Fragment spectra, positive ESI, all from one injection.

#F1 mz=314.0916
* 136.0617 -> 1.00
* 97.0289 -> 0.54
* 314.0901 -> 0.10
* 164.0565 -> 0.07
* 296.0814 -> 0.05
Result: Tentative: 5'-Deoxy-5'-(methylsulfinyl)adenosine (C11H15N5O4S, [M+H]+), CS(=O)CC1OC(n2cnc3c(N)ncnc32)C(O)C1O, or a close isomer. tR 1.2 min.

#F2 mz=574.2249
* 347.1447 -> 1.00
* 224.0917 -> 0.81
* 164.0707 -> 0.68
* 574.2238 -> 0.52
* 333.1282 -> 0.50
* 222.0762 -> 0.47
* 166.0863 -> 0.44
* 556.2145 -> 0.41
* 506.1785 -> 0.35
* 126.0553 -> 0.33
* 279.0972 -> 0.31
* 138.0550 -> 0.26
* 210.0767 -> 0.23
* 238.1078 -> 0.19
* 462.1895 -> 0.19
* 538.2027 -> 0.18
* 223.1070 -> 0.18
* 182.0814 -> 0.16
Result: C26H30F2N7O6+ fits the precursor and fragments; [M+H]+ of C26H29F2N7O6. Structure not assigned. tR 1.2 min.

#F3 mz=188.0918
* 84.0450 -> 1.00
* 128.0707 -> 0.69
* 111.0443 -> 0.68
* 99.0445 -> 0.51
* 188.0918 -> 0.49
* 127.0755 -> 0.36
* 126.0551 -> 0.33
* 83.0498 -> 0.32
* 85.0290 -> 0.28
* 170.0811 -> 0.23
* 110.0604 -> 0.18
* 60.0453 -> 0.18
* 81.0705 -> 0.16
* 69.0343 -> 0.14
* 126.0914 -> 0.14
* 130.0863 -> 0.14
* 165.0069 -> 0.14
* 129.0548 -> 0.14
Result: The ion is C8H14NO4+. tR 1.2 min.

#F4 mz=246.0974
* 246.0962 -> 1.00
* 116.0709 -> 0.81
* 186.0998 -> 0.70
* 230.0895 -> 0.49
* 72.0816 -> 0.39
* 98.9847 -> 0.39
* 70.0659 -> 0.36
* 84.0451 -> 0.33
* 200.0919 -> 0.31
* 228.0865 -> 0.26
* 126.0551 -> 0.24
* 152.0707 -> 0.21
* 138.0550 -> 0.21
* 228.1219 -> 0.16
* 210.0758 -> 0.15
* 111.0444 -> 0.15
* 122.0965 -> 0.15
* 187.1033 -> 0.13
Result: The ion is C10H16NO6+. tR 1.2 min.

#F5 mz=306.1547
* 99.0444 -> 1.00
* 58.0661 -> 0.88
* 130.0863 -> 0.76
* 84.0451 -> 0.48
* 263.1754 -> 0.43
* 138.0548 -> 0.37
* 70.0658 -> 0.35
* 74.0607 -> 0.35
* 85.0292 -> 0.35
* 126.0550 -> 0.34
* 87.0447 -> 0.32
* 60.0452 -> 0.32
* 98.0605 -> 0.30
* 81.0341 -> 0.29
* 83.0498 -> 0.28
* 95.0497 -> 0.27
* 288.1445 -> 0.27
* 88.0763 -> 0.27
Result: The ion is C13H24NO7+. tR 1.2 min.

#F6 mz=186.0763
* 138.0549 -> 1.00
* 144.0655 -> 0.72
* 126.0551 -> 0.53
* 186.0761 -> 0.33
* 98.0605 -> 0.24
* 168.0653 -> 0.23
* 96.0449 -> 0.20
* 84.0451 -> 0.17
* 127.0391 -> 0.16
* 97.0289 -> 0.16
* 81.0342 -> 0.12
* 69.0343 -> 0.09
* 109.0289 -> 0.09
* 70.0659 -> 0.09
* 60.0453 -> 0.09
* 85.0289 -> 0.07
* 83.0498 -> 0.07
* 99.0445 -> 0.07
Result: The ion is C8H12NO4+. tR 1.3 min.

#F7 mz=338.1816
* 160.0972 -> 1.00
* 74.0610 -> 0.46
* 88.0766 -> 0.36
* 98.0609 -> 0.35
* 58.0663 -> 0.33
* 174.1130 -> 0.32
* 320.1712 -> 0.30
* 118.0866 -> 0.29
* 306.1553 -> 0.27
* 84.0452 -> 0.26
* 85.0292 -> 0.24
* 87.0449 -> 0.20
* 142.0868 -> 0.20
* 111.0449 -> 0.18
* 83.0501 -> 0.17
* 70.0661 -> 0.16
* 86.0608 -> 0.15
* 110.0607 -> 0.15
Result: Not annotated. tR 1.4 min.

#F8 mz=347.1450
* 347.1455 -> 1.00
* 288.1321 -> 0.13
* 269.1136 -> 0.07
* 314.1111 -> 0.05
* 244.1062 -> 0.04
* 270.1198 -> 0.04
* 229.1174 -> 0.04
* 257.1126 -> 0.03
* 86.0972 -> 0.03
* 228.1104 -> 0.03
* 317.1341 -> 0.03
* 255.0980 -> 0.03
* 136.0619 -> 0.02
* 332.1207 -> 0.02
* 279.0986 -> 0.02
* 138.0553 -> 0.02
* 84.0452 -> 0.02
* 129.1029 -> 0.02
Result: Ion C14H23N2O8+, likely [M+H]+ of C14H22N2O8; structure open. tR 1.7 min.
Ranked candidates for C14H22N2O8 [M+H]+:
Porphyra-334, COC1=C(NC(C(=O)O)C(C)O)CC(O)(CO)CC1=NCC(=O)O: 0.12
not listed: 0.88

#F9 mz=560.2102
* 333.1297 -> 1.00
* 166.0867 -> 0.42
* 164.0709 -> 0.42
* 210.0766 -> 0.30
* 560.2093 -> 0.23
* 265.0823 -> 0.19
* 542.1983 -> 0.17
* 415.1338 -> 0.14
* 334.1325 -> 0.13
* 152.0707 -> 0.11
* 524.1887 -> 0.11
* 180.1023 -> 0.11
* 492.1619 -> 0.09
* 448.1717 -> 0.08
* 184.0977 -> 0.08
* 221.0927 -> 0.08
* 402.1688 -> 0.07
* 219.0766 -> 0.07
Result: Unknown. tR 1.7 min.

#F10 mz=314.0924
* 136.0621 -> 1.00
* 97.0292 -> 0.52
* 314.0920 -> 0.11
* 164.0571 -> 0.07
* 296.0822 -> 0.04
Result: C11H15N5O4S, seen as [M+H]+. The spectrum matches 5'-Deoxy-5'-(methylsulfinyl)adenosine, CS(=O)CC1OC(n2cnc3c(N)ncnc32)C(O)C1O (MSI level 2). tR 1.7 min.

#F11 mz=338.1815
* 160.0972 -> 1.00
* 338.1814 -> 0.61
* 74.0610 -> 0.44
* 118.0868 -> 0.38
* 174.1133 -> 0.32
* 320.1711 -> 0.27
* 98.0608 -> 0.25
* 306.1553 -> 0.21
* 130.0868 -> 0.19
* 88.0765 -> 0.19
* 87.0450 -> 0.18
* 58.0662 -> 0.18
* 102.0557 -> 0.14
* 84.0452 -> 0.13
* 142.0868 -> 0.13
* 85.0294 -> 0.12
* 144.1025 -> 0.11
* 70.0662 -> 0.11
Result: The ion is C14H28NO8+. tR 1.7 min.

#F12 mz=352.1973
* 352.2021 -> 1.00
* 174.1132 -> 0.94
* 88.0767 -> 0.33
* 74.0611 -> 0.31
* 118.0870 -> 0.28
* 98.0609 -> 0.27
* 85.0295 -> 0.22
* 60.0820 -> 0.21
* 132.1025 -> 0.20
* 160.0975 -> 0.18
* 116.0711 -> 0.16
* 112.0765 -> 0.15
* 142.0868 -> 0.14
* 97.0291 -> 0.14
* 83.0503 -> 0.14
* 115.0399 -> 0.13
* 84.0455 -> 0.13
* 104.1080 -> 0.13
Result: No confident match or formula. tR 1.7 min.

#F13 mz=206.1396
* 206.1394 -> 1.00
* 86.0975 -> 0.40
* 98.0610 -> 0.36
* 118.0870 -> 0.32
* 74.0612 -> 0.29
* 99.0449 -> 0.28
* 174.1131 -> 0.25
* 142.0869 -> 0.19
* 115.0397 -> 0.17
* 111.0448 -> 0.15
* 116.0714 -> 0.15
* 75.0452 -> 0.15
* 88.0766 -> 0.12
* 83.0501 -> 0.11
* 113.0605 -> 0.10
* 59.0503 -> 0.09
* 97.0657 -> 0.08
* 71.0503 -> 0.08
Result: The ion is C9H20NO4+. tR 1.8 min.

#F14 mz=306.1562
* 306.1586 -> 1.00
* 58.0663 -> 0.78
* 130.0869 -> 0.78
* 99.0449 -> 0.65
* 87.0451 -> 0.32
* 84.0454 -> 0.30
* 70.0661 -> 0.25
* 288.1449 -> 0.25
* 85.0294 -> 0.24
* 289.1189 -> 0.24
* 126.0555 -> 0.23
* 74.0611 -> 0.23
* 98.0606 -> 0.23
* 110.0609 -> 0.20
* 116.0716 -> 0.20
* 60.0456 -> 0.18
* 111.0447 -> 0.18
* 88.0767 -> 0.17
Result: No confident match or formula. tR 1.8 min.

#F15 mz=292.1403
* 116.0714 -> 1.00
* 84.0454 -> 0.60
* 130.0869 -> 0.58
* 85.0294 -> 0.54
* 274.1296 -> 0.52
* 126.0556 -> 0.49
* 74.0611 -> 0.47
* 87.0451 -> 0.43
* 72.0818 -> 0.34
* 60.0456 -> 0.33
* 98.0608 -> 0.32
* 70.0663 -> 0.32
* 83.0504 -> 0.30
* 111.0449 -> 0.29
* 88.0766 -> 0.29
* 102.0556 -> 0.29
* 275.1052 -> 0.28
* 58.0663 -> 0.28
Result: The ion is C12H22NO7+. tR 1.8 min.

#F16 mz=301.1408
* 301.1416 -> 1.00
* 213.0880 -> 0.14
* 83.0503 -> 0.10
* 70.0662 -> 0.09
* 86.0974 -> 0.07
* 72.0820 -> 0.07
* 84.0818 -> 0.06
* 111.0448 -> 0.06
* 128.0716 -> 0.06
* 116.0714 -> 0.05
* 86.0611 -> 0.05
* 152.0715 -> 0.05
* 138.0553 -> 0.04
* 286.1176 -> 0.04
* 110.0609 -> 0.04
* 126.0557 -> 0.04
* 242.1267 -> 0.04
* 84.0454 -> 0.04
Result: The ion is C13H21N2O6+. tR 1.8 min.

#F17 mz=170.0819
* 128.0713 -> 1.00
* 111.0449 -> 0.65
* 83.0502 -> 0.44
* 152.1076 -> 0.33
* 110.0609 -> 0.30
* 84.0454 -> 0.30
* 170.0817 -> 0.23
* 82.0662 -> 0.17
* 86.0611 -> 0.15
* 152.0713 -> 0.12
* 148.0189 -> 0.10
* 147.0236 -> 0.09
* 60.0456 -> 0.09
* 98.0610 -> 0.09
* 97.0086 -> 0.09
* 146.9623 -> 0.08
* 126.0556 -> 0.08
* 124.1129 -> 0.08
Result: The ion is C8H12NO3+. tR 1.8 min.

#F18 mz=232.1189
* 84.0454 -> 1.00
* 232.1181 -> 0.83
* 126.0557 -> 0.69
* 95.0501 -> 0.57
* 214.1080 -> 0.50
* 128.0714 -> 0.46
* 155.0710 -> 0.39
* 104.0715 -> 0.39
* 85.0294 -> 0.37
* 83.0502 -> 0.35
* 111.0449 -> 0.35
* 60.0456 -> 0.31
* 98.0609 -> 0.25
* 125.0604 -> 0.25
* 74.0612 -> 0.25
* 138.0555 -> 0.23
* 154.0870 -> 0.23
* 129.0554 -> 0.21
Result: The ion is C10H18NO5+. tR 1.8 min.

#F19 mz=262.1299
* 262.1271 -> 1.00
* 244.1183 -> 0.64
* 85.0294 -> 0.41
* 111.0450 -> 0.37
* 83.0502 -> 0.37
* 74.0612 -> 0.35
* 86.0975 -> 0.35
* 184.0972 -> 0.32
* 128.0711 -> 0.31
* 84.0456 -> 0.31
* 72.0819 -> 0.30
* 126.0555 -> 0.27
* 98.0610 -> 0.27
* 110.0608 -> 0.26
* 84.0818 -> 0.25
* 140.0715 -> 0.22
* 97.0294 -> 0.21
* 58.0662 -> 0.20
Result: Unknown. tR 1.8 min.

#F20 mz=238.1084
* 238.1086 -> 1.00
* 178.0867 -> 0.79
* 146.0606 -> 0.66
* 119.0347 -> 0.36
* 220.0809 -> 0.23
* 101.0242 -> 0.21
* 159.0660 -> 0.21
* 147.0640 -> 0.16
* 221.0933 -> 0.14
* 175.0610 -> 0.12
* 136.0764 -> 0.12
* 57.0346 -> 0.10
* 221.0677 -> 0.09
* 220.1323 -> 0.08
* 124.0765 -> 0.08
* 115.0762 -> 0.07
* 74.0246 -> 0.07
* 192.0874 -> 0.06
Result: Ion C12H16NO4+, likely [M+H]+ of C12H15NO4; structure open. Likely class: Carboxylic acids and derivatives. tR 1.8 min.

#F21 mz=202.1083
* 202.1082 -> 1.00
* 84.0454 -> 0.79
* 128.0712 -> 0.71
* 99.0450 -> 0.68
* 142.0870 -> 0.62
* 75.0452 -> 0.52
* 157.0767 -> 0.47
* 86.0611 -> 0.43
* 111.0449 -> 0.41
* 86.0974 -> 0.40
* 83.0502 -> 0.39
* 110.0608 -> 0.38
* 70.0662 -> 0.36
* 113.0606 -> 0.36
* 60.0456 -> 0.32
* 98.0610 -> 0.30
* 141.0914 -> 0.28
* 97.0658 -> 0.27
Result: The ion is C9H16NO4+. tR 1.8 min.

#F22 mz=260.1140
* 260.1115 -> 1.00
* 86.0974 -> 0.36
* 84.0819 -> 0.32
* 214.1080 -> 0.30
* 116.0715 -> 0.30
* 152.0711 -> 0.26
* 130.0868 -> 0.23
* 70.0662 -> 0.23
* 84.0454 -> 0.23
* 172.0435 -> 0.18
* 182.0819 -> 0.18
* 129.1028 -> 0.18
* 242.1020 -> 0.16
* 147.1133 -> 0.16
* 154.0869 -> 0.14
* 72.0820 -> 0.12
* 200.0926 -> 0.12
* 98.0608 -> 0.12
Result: Not annotated. tR 1.8 min.

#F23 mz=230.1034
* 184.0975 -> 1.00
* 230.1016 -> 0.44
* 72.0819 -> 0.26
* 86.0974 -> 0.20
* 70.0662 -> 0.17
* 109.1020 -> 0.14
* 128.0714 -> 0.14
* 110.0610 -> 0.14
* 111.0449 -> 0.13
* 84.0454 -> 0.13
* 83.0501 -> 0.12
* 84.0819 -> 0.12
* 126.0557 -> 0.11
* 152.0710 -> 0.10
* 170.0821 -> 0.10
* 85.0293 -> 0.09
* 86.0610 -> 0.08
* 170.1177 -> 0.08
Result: The ion is C10H16NO5+. tR 1.9 min.

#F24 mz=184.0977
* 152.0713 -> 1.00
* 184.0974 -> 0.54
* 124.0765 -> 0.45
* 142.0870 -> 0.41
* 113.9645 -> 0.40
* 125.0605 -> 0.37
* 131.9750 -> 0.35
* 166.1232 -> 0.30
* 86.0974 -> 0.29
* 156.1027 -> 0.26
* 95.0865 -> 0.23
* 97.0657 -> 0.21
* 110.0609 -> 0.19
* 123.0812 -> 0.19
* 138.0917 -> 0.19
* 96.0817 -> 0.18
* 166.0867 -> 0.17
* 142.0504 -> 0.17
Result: The ion is C9H14NO3+. tR 1.9 min.

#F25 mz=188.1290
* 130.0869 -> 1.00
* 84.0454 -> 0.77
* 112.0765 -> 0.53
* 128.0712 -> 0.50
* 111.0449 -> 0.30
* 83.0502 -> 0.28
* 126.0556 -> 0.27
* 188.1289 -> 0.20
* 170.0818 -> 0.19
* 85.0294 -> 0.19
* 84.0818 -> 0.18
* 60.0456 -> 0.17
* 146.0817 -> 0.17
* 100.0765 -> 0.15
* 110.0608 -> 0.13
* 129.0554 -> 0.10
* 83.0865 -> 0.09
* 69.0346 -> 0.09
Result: The ion is C9H18NO3+. tR 1.9 min.

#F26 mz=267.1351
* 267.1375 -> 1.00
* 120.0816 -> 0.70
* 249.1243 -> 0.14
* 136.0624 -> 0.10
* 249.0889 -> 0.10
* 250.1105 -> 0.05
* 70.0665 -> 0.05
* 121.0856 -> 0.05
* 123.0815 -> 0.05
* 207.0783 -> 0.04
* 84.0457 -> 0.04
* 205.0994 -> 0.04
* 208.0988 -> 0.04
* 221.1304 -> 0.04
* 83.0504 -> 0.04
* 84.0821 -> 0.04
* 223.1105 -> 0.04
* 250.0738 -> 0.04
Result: Unassigned. tR 1.9 min.

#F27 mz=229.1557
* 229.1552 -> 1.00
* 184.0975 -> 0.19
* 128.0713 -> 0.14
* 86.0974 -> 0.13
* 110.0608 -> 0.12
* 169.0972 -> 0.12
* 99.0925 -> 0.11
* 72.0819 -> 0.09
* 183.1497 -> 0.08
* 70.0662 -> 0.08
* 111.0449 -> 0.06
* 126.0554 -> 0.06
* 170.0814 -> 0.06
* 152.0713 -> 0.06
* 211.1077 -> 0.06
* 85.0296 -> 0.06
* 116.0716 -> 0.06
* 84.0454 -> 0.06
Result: Ion C11H21N2O3+, likely [M+H]+ of C11H20N2O3; structure open. tR 2.0 min.

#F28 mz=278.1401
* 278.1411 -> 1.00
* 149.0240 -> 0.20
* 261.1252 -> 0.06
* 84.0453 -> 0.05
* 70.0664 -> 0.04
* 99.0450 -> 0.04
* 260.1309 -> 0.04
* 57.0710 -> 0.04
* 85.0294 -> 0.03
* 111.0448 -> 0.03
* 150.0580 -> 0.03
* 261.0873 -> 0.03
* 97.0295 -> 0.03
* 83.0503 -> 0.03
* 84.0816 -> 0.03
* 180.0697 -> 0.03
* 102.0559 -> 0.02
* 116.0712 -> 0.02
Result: The ion is C15H20NO4+. tR 2.0 min.

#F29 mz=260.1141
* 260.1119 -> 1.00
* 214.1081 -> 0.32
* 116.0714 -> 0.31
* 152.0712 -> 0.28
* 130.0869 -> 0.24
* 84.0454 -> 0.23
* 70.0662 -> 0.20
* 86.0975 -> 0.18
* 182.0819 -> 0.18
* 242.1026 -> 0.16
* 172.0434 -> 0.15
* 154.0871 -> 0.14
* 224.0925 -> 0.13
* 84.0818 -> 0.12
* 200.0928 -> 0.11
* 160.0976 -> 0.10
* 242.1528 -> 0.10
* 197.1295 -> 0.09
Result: No confident match or formula. tR 2.0 min.

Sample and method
Listed for the study as a whole: Synechococcus, environmental samples
Instrument: Q Exactive
Run details: method: Pos mode, MS2
Dataset: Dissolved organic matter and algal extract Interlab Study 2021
